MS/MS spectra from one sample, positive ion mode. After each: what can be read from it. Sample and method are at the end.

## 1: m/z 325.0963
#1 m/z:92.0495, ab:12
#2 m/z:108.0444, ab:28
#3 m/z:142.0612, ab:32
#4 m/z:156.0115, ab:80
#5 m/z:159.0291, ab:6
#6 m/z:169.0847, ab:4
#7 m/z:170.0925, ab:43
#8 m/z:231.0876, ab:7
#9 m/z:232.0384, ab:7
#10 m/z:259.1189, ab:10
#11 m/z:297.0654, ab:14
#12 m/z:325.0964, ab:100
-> Level 3: related to the [M+H]+ ion of sulfacytine, CCn1ccc(NS(=O)(=O)c2ccc(N)cc2)nc1=O, with +CH2O (+30.0106 Da). Ion C13H17N4O4S+, neutral C13H16N4O4S. The link is tentative. RT = 2.9 min.
Peak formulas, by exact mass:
- 92.0495 C6H6N+
- 108.0444 C6H6NO+
- 142.0612 C5H8N3O2+
- 156.0115 C6H6NO2S+
- 170.0925 C7H12N3O2+
- 325.0964 C13H17N4O4S+ (precursor)

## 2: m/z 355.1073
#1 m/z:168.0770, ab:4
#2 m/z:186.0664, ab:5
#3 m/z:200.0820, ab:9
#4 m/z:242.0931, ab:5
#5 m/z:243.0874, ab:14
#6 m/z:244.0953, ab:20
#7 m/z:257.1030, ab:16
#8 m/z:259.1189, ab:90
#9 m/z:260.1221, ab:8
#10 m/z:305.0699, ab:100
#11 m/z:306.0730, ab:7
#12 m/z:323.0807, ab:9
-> Likely formula C14H18N4O5S ([M+H]+, ion C14H19N4O5S+). RT = 2.9 min.
Peak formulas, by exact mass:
- 168.0770 C7H10N3O2+
- 186.0664 C10H8N3O+
- 200.0820 C11H10N3O+
- 242.0931 C13H12N3O2+
- 243.0874 C12H11N4O2+
- 244.0953 C12H12N4O2+•
- 257.1030 C13H13N4O2+
- 259.1189 C13H15N4O2+
- 305.0699 C13H13N4O3S+
- 323.0807 C13H15N4O4S+

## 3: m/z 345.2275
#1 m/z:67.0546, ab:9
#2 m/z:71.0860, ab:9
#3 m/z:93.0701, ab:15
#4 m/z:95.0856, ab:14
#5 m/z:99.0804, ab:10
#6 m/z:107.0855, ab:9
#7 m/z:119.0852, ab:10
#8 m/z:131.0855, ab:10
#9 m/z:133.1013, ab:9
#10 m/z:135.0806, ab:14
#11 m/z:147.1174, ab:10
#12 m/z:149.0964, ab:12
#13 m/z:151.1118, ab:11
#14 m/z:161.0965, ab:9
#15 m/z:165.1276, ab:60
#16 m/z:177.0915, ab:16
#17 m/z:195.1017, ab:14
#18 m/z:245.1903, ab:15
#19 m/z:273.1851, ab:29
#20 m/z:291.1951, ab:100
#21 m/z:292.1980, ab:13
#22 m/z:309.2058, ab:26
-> Likely formula C18H32O6 ([M+H]+, ion C18H33O6+). Class: Fatty Acyls. RT = 3.0 min.
Peak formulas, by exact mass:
- 67.0546 C5H7+
- 71.0860 C5H11+
- 93.0701 C7H9+
- 95.0856 C7H11+
- 99.0804 C6H11O+
- 107.0855 C8H11+
- 119.0852 C9H11+
- 131.0855 C10H11+
- 133.1013 C10H13+
- 135.0806 C9H11O+
- 147.1174 C11H15+
- 149.0964 C10H13O+
- 151.1118 C10H15O+
- 161.0965 C11H13O+
- 165.1276 C11H17O+
- 177.0915 C11H13O2+
- 245.1903 C17H25O+
- 273.1851 C18H25O2+
- 291.1951 C18H27O3+
- 309.2058 C18H29O4+

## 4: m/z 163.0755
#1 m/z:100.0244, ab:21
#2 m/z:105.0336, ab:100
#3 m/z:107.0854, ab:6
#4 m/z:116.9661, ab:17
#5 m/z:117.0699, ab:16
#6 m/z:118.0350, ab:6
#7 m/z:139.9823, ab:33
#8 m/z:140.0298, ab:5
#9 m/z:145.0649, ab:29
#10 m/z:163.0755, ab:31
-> Composition C10H11O2+; not identified further. RT = 3.0 min.
Peak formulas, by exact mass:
- 105.0336 C7H5O+
- 107.0854 C8H11+
- 117.0699 C9H9+
- 145.0649 C10H9O+
- 163.0755 C10H11O2+ (precursor)
Chance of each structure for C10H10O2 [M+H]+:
- 0.48 Allyl benzoate, C=CCOC(=O)c1ccccc1
- 0.17 Benzoylacetone, CC(=O)CC(=O)c1ccccc1
- 0.35 not listed

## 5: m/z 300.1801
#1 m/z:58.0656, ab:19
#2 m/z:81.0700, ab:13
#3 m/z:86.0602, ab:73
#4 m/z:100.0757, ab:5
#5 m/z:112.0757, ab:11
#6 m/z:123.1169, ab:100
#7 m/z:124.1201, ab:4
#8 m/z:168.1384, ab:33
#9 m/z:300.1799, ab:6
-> Composition C15H26NO5+; not identified further. RT = 3.0 min.
Peak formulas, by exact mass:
- 58.0656 C3H8N+
- 81.0700 C6H9+
- 86.0602 C4H8NO+
- 100.0757 C5H10NO+
- 112.0757 C6H10NO+
- 123.1169 C9H15+
- 168.1384 C10H18NO+
- 300.1799 C15H26NO5+ (precursor)

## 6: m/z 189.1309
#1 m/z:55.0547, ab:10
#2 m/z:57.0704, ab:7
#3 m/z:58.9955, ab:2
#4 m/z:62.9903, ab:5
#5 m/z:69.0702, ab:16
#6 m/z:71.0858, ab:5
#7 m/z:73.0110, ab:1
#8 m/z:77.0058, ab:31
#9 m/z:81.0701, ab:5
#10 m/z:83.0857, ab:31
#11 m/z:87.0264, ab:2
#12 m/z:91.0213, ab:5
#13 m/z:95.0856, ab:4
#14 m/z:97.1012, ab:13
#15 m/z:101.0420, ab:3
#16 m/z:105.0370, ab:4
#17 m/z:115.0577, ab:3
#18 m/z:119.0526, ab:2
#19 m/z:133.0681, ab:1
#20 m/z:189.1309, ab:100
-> Likely formula C10H20OS ([M+H]+, ion C10H21OS+). RT = 3.0 min.
Peak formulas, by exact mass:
- 55.0547 C4H7+
- 57.0704 C4H9+
- 58.9955 C2H3S+
- 62.9903 CH3OS+
- 69.0702 C5H9+
- 71.0858 C5H11+
- 73.0110 C3H5S+
- 77.0058 C2H5OS+
- 81.0701 C6H9+
- 83.0857 C6H11+
- 87.0264 C4H7S+
- 91.0213 C3H7OS+
- 95.0856 C7H11+
- 97.1012 C7H13+
- 101.0420 C5H9S+
- 105.0370 C4H9OS+
- 115.0577 C6H11S+
- 119.0526 C5H11OS+
- 133.0681 C6H13OS+
- 189.1309 C10H21OS+ (precursor)

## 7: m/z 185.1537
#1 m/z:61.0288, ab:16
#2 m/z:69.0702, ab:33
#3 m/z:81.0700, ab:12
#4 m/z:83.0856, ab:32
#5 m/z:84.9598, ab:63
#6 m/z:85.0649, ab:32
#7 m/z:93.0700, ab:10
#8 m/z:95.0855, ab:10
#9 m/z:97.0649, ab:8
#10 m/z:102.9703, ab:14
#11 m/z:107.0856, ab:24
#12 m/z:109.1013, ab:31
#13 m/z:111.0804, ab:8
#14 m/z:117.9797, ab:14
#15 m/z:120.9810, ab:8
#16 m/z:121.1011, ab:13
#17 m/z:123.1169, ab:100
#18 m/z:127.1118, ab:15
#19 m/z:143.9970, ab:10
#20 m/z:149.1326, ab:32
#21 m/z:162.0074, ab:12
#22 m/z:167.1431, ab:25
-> Likely formula C11H20O2 ([M+H]+, ion C11H21O2+). RT = 3.0 min.
Peak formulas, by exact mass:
- 61.0288 C2H5O2+
- 69.0702 C5H9+
- 81.0700 C6H9+
- 83.0856 C6H11+
- 85.0649 C5H9O+
- 93.0700 C7H9+
- 95.0855 C7H11+
- 97.0649 C6H9O+
- 107.0856 C8H11+
- 109.1013 C8H13+
- 111.0804 C7H11O+
- 121.1011 C9H13+
- 123.1169 C9H15+
- 127.1118 C8H15O+
- 149.1326 C11H17+
- 167.1431 C11H19O+
Chance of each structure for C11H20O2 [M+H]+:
- 0.10 undecane-2,9-dione, CCC(=O)CCCCCCC(C)=O
- 0.04 CCC(=O)C1(C)CC(O)CC1(C)C
- 0.86 not listed

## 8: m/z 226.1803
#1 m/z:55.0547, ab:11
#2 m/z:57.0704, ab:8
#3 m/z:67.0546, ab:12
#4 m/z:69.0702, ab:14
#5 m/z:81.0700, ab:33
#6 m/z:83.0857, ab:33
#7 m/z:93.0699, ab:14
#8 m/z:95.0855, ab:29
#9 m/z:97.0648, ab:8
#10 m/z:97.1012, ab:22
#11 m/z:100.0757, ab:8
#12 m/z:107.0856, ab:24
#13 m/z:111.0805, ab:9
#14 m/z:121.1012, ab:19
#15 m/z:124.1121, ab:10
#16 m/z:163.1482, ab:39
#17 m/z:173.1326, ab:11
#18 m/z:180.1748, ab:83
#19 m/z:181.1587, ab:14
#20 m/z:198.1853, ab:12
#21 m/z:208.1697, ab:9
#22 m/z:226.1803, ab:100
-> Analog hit: FA 13:1;O2 | [M+H-H2O]+ | delta -0.9840 | +HN -O. That gives C13H24NO2+. Probably O replaced by NH (such as acid to amide); the site is not known. Treat the relationship as a lead only. RT = 3.0 min.
Peak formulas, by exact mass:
- 55.0547 C4H7+
- 57.0704 C4H9+
- 67.0546 C5H7+
- 69.0702 C5H9+
- 81.0700 C6H9+
- 83.0857 C6H11+
- 93.0699 C7H9+
- 95.0855 C7H11+
- 97.0648 C6H9O+
- 97.1012 C7H13+
- 100.0757 C5H10NO+
- 107.0856 C8H11+
- 111.0805 C7H11O+
- 121.1012 C9H13+
- 124.1121 C8H14N+
- 163.1482 C12H19+
- 180.1748 C12H22N+
- 181.1587 C12H21O+
- 226.1803 C13H24NO2+ (precursor)

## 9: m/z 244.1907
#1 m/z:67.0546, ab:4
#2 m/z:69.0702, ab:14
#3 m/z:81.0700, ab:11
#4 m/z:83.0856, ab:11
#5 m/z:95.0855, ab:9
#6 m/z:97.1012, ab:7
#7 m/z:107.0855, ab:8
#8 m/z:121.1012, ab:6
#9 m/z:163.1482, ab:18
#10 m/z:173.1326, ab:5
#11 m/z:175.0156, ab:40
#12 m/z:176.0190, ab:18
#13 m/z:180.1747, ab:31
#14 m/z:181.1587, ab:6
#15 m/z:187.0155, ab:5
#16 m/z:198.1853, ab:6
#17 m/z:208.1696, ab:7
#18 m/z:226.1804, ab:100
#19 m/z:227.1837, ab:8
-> Likely formula C13H25NO3 ([M+H]+, ion C13H26NO3+). Class: Fatty Acyls. RT = 3.0 min.
Peak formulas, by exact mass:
- 67.0546 C5H7+
- 69.0702 C5H9+
- 81.0700 C6H9+
- 83.0856 C6H11+
- 95.0855 C7H11+
- 97.1012 C7H13+
- 107.0855 C8H11+
- 121.1012 C9H13+
- 163.1482 C12H19+
- 173.1326 C13H17+
- 180.1747 C12H22N+
- 181.1587 C12H21O+
- 198.1853 C12H24NO+
- 208.1696 C13H22NO+
- 226.1804 C13H24NO2+
Chance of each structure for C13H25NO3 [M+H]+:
- 0.21 13-amino-13-oxotridecanoic acid, NC(=O)CCCCCCCCCCCC(=O)O (in silico)
- 0.79 not listed

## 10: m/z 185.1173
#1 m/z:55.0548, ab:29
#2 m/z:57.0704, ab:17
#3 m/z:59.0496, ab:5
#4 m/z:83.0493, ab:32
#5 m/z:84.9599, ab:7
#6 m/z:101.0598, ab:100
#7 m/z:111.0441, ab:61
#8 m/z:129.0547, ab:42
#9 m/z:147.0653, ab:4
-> Composition C10H17O3+; not identified further. RT = 3.1 min.
Peak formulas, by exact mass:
- 55.0548 C4H7+
- 57.0704 C4H9+
- 59.0496 C3H7O+
- 83.0493 C5H7O+
- 101.0598 C5H9O2+
- 111.0441 C6H7O2+
- 129.0547 C6H9O3+

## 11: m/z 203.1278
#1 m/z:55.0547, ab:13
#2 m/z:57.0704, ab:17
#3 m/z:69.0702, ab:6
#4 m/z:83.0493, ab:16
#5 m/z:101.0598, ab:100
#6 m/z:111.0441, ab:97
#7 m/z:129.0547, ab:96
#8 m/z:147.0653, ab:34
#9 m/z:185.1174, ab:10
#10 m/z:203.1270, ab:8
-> Composition C10H19O4+; not identified further. Class: Fatty Acyls. RT = 3.1 min.
Peak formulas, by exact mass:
- 55.0547 C4H7+
- 57.0704 C4H9+
- 69.0702 C5H9+
- 83.0493 C5H7O+
- 101.0598 C5H9O2+
- 111.0441 C6H7O2+
- 129.0547 C6H9O3+
- 147.0653 C6H11O4+
- 185.1174 C10H17O3+
- 203.1270 C10H19O4+ (precursor)

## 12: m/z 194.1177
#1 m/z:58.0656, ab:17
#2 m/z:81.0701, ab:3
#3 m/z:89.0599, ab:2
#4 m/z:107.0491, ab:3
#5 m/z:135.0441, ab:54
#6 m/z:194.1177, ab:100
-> Composition C11H16NO2+; not identified further. RT = 3.1 min.
Peak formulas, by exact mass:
- 58.0656 C3H8N+
- 81.0701 C6H9+
- 107.0491 C7H7O+
- 135.0441 C8H7O2+
- 194.1177 C11H16NO2+ (precursor)
Chance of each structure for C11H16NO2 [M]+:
- 0.30 (4-carboxyphenyl)methyl-trimethylazanium, C[N+](C)(C)Cc1ccc(C(=O)O)cc1
- 0.70 not listed

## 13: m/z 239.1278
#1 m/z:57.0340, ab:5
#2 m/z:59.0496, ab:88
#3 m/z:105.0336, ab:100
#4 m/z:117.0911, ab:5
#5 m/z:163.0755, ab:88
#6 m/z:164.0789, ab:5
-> Likely formula C13H18O4 ([M+H]+, ion C13H19O4+). RT = 3.1 min.
Peak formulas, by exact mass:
- 57.0340 C3H5O+
- 59.0496 C3H7O+
- 105.0336 C7H5O+
- 117.0911 C6H13O2+
- 163.0755 C10H11O2+
Chance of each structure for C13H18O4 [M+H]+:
- 0.14 2-[2-(2-methoxyethoxy)ethoxy]-1-phenylethanone, COCCOCCOCC(=O)c1ccccc1
- 0.09 1-(2-hydroxypropoxy)propan-2-yl benzoate, CC(O)COCC(C)OC(=O)c1ccccc1
- 0.77 not listed

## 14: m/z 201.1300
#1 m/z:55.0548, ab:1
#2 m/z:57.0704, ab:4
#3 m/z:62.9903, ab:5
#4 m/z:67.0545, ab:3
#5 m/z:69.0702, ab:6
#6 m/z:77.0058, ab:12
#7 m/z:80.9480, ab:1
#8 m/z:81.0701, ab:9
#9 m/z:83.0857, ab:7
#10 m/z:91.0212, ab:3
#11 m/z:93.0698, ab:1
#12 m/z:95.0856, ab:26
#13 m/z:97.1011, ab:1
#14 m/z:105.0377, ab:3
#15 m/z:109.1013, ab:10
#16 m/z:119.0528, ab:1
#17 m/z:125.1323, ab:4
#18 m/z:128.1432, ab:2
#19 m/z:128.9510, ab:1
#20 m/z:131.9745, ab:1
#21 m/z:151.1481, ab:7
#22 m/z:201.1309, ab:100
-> Composition C11H21OS+; not identified further. RT = 3.1 min.
Peak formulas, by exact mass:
- 55.0548 C4H7+
- 57.0704 C4H9+
- 62.9903 CH3OS+
- 67.0545 C5H7+
- 69.0702 C5H9+
- 77.0058 C2H5OS+
- 81.0701 C6H9+
- 83.0857 C6H11+
- 91.0212 C3H7OS+
- 93.0698 C7H9+
- 95.0856 C7H11+
- 97.1011 C7H13+
- 105.0377 C4H9OS+
- 109.1013 C8H13+
- 119.0528 C5H11OS+
- 125.1323 C9H17+
- 151.1481 C11H19+
- 201.1309 C11H21OS+ (precursor)

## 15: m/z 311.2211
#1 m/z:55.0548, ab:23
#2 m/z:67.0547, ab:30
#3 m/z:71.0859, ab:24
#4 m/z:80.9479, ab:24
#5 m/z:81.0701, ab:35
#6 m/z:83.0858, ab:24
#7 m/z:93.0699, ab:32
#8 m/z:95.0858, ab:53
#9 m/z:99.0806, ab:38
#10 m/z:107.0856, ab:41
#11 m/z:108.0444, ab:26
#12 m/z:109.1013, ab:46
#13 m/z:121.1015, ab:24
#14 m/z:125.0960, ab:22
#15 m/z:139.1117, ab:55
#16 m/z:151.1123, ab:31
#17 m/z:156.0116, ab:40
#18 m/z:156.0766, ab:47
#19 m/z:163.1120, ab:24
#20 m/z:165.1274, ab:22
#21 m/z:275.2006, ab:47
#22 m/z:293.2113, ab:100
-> Composition C18H31O4+; not identified further. RT = 3.1 min.
Peak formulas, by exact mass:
- 55.0548 C4H7+
- 67.0547 C5H7+
- 71.0859 C5H11+
- 81.0701 C6H9+
- 83.0858 C6H11+
- 93.0699 C7H9+
- 95.0858 C7H11+
- 99.0806 C6H11O+
- 107.0856 C8H11+
- 109.1013 C8H13+
- 121.1015 C9H13+
- 125.0960 C8H13O+
- 139.1117 C9H15O+
- 151.1123 C10H15O+
- 163.1120 C11H15O+
- 165.1274 C11H17O+
- 275.2006 C18H27O2+
- 293.2113 C18H29O3+

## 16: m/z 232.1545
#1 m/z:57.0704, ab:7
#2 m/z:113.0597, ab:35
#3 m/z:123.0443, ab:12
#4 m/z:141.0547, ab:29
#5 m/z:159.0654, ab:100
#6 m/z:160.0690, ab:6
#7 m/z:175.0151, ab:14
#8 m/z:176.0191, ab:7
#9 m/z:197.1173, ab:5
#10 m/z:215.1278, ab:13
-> Composition C11H22NO4+; not identified further. RT = 3.1 min.
Peak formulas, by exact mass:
- 57.0704 C4H9+
- 113.0597 C6H9O2+
- 123.0443 C7H7O2+
- 159.0654 C7H11O4+
- 197.1173 C11H17O3+
- 215.1278 C11H19O4+

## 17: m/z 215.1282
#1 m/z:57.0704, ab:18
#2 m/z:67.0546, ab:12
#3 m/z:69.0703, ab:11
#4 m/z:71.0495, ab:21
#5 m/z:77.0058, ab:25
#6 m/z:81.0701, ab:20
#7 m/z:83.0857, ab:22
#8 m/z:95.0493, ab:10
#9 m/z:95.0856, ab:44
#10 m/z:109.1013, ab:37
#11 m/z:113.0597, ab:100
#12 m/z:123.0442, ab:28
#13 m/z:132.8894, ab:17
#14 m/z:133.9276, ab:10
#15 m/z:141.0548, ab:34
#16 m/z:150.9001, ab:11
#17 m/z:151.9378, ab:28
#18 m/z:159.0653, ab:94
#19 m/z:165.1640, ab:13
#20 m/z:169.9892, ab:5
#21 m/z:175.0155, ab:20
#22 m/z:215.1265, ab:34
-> Likely formula C11H18O4 ([M+H]+, ion C11H19O4+). RT = 3.1 min.
Peak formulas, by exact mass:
- 57.0704 C4H9+
- 67.0546 C5H7+
- 69.0703 C5H9+
- 71.0495 C4H7O+
- 81.0701 C6H9+
- 83.0857 C6H11+
- 95.0493 C6H7O+
- 95.0856 C7H11+
- 109.1013 C8H13+
- 113.0597 C6H9O2+
- 141.0548 C7H9O3+
- 159.0653 C7H11O4+
- 215.1265 C11H19O4+ (precursor)

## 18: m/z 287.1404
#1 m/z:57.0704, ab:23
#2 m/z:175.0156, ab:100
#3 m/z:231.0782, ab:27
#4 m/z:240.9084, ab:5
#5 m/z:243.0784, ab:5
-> Likely formula C14H23O4P ([M+H]+, ion C14H24O4P+). RT = 3.1 min.
Peak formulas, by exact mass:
- 57.0704 C4H9+
- 175.0156 C6H8O4P+
- 231.0782 C10H16O4P+
- 243.0784 C11H16O4P+
Chance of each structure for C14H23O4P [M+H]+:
- 0.30 (2,4-ditert-butylphenyl) dihydrogen phosphate, CC(C)(C)c1ccc(OP(=O)(O)O)c(C(C)(C)C)c1
- 0.20 (3,5-ditert-butylphenyl) dihydrogen phosphate, CC(C)(C)c1cc(OP(=O)(O)O)cc(C(C)(C)C)c1
- 0.50 not listed

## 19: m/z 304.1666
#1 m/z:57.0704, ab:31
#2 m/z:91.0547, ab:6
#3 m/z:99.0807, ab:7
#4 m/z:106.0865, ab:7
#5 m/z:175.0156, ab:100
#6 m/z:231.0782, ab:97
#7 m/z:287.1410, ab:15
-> Likely formula C14H23O4P ([M+NH4]+, ion C14H27NO4P+). RT = 3.2 min.
Peak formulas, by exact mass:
- 57.0704 C4H9+
- 91.0547 C7H7+
- 99.0807 C6H11O+
- 175.0156 C6H8O4P+
- 231.0782 C10H16O4P+
- 287.1410 C14H24O4P+
Chance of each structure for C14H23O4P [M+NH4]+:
- 0.10 dibutyl phenyl phosphate, CCCCOP(=O)(OCCCC)Oc1ccccc1
- 0.09 (2,4-ditert-butylphenyl) dihydrogen phosphate, CC(C)(C)c1ccc(OP(=O)(O)O)c(C(C)(C)C)c1
- 0.05 (3,5-ditert-butylphenyl) dihydrogen phosphate, CC(C)(C)c1cc(OP(=O)(O)O)cc(C(C)(C)C)c1
- 0.76 not listed

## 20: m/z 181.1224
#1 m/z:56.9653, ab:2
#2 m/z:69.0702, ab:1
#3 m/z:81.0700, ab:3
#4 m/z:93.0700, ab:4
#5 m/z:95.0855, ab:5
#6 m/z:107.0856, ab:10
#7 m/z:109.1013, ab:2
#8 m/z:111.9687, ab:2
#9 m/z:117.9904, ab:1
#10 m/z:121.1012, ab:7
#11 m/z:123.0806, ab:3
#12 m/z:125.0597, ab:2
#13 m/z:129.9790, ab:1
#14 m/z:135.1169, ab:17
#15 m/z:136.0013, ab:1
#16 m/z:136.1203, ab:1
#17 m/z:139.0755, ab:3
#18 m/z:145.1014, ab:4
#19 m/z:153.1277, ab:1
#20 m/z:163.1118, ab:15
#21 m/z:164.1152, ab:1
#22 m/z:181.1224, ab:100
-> C11H16O2, seen as [M+H]+. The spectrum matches Dihydroactinidiolide, CC1(C)CCCC2(C)OC(=O)C=C12 (MSI level 2). RT = 3.2 min.
Peak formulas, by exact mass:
- 69.0702 C5H9+
- 81.0700 C6H9+
- 93.0700 C7H9+
- 95.0855 C7H11+
- 107.0856 C8H11+
- 109.1013 C8H13+
- 121.1012 C9H13+
- 123.0806 C8H11O+
- 125.0597 C7H9O2+
- 135.1169 C10H15+
- 139.0755 C8H11O2+
- 145.1014 C11H13+
- 153.1277 C10H17O+
- 163.1118 C11H15O+
- 181.1224 C11H17O2+ (precursor)

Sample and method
Source given for the study: environmental samples
MS platform: Q Exactive
Study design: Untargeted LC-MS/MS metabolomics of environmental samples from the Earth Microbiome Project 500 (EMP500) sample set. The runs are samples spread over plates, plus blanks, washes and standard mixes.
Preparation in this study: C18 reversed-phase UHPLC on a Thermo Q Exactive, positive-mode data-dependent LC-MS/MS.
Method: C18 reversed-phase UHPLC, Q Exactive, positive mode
Title: EMP 500 Metabolomics
